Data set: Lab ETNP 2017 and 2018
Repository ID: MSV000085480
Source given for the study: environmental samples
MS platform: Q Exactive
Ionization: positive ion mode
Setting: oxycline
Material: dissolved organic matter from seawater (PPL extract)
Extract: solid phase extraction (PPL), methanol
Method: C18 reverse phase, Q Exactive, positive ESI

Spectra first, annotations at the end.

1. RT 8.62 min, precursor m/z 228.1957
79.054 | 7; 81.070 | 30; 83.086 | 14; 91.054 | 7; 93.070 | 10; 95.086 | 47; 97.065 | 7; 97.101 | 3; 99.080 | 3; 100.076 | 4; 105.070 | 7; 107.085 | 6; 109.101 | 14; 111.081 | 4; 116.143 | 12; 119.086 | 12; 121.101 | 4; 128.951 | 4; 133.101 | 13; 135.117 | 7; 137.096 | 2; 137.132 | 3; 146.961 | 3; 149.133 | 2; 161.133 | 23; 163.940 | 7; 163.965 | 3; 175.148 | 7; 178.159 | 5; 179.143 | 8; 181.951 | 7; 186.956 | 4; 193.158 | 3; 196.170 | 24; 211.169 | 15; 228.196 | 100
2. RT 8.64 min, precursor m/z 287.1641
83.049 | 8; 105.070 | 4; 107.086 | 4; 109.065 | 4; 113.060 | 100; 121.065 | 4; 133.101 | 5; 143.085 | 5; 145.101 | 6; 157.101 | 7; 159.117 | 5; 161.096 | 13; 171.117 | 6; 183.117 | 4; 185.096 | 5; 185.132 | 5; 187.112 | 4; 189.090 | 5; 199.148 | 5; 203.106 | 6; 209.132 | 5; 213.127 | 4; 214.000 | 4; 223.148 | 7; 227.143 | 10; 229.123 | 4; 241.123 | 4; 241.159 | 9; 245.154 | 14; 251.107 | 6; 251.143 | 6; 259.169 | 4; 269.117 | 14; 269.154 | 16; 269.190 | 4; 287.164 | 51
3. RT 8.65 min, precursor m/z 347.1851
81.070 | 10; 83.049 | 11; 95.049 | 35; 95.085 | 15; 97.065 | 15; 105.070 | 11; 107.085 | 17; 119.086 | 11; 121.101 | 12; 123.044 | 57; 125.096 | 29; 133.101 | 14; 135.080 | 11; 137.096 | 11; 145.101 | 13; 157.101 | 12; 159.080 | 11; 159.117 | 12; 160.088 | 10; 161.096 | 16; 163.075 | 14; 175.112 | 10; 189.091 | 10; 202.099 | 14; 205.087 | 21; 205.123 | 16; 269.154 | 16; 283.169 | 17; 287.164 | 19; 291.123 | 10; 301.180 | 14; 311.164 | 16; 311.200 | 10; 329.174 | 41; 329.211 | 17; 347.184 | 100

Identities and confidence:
1 (228.1957): Composition C13H26NO2+; not identified further. (p = 1.00).
Peak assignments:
79.054 C6H7+ (C7H19NO2 lost)
81.070 C6H9+ (C7H17NO2 lost)
83.086 C6H11+ (C7H15NO2 lost)
91.054 C7H7+ (C6H19NO2 lost)
93.070 C7H9+ (C6H17NO2 lost)
95.086 C7H11+ (C6H15NO2 lost)
97.065 C6H9O+ (C7H17NO lost)
97.101 C7H13+ (C6H13NO2 lost)
99.080 C6H11O+ (C7H15NO lost)
100.076 C5H10NO+ (C8H16O lost)
105.070 C8H9+ (C5H17NO2 lost)
107.085 C8H11+ (C5H15NO2 lost)
109.101 C8H13+ (C5H13NO2 lost)
111.081 C7H11O+ (C6H15NO lost)
116.143 C7H18N+ (C6H8O2 lost)
119.086 C9H11+ (C4H15NO2 lost)
121.101 C9H13+ (C4H13NO2 lost)
133.101 C10H13+ (C3H13NO2 lost)
135.117 C10H15+ (C3H11NO2 lost)
137.132 C10H17+ (C3H9NO2 lost)
149.133 C11H17+ (C2H9NO2 lost)
161.133 C12H17+ (CH9NO2 lost)
175.148 C13H19+ (2 H2O + NH3 lost)
178.159 C12H20N+ (CH6O2 lost)
179.143 C12H19O+ (CH7NO lost)
193.158 C13H21O+ (H2O + NH3 lost)
196.170 C12H22NO+ (CH4O lost)
211.169 C13H23O2+ (NH3 lost)
228.196 C13H26NO2+ (precursor)
2 (287.1641): Composition C18H23O3+; not identified further. (p = 1.00).
Peak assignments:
83.049 C5H7O+
105.070 C8H9+ (C10H14O3 lost)
107.086 C8H11+ (C10H12O3 lost)
113.060 C6H9O2+ (C12H14O lost)
133.101 C10H13+ (C8H10O3 lost)
143.085 C11H11+ (C7H12O3 lost)
145.101 C11H13+ (C7H10O3 lost)
157.101 C12H13+ (C6H10O3 lost)
159.117 C12H15+ (C6H8O3 lost)
161.096 C11H13O+ (C7H10O2 lost)
171.117 C13H15+ (C5H8O3 lost)
185.096 C13H13O+ (C5H10O2 lost)
185.132 C14H17+ (C4H6O3 lost)
187.112 C13H15O+ (C5H8O2 lost)
189.090 C12H13O2+ (C6H10O lost)
199.148 C15H19+ (C3H4O3 lost)
203.106 C13H15O2+ (C5H8O lost)
209.132 C16H17+ (C2H6O3 lost)
223.148 C17H19+ (CH2O2 + H2O lost)
227.143 C16H19O+ (C2H4O2 lost)
241.123 C16H17O2+ (C2H6O lost)
241.159 C17H21O+ (CH2O2 lost)
245.154 C16H21O2+ (C2H2O lost)
251.143 C18H19O+ (2 H2O lost)
259.169 C17H23O2+ (CO lost)
269.154 C18H21O2+ (H2O lost)
287.164 C18H23O3+ (precursor)
3 (347.1851): Composition C20H27O5+; not identified further. (p = 1.00).
Peak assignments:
81.070 C6H9+
83.049 C5H7O+
95.049 C6H7O+
95.085 C7H11+
97.065 C6H9O+
105.070 C8H9+
107.085 C8H11+
119.086 C9H11+
121.101 C9H13+
123.044 C7H7O2+
125.096 C8H13O+
133.101 C10H13+
135.080 C9H11O+
137.096 C9H13O+
145.101 C11H13+
157.101 C12H13+ (C8H14O5 lost)
159.080 C11H11O+ (C9H16O4 lost)
159.117 C12H15+ (C8H12O5 lost)
160.088 C11H12O+•
161.096 C11H13O+ (C9H14O4 lost)
163.075 C10H11O2+ (C10H16O3 lost)
175.112 C12H15O+ (C8H12O4 lost)
189.091 C12H13O2+ (C8H14O3 lost)
202.099 C13H14O2+•
205.087 C12H13O3+ (C8H14O2 lost)
205.123 C13H17O2+ (C7H10O3 lost)
269.154 C18H21O2+ (C2H6O3 lost)
283.169 C19H23O2+ (CH2O2 + H2O lost)
287.164 C18H23O3+ (C2H4O2 lost)
291.123 C16H19O5+ (C4H8 lost)
301.180 C19H25O3+ (CH2O2 lost)
311.164 C20H23O3+ (2 H2O lost)
329.174 C20H25O4+ (H2O lost)
347.184 C20H27O5+ (precursor)
